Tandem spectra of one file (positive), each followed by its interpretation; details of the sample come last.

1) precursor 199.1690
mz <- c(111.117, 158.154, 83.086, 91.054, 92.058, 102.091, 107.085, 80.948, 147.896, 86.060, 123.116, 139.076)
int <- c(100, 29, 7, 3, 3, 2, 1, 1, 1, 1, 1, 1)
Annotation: Ion formula C12H23O2+; adduct and structure open. Confidence 0.97. Retention time: 5.7 min.

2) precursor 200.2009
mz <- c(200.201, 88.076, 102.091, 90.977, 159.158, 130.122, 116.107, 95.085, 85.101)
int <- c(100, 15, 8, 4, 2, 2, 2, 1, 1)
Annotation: C12H26NO+; most likely C12H25NO as [M+H]+. No structure assigned. Confidence 0.98. Retention time: 5.8 min.
Ranked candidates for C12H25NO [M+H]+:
Dodecanamide, CCCCCCCCCCCC(N)=O, p=0.44
N,N-Dimethyldecanamide, CCCCCCCCCC(=O)N(C)C, p=0.05
none of these, p=0.51

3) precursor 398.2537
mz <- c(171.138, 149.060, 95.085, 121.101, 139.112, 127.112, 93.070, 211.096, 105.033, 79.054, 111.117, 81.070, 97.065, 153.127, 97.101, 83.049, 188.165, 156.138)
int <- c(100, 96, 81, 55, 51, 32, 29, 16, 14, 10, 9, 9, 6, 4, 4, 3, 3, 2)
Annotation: C21H36NO6+; most likely C21H32O6 as [M+NH4]+. No structure assigned. Likely class: Benzene and substituted derivatives. Confidence 0.98. Retention time: 6.0 min.

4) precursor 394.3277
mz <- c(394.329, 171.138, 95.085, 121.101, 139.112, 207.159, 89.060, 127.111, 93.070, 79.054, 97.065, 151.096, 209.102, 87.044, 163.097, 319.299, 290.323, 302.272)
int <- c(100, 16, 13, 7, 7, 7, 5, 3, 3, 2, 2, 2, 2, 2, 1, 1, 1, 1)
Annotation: Ion formula C22H45NNaO3+; adduct and structure open. Another ion of the same compound would help confirm this. Confidence 0.95. Retention time: 6.1 min.

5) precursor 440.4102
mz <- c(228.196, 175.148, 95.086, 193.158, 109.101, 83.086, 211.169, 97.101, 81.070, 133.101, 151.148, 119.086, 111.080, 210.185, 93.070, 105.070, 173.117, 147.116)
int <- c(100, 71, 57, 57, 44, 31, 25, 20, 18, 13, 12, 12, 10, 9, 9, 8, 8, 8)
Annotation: C27H54NO3+ fits the precursor and fragments; [M+H]+ of C27H53NO3. Structure not assigned. Retention time: 6.1 min.

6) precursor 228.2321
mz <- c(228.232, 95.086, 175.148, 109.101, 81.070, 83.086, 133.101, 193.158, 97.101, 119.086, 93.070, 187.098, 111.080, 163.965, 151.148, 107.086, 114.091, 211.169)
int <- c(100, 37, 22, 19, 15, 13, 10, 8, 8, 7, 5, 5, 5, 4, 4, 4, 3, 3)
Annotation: Ion formula C14H30NO+; adduct and structure open. Confidence 0.97. Retention time: 6.3 min.

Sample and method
Source given for the study: environmental samples
Instrument: Q Exactive
This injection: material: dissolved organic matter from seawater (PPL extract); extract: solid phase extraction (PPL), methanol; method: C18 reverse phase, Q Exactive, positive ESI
Data set: Lab ETNP 2017 and 2018
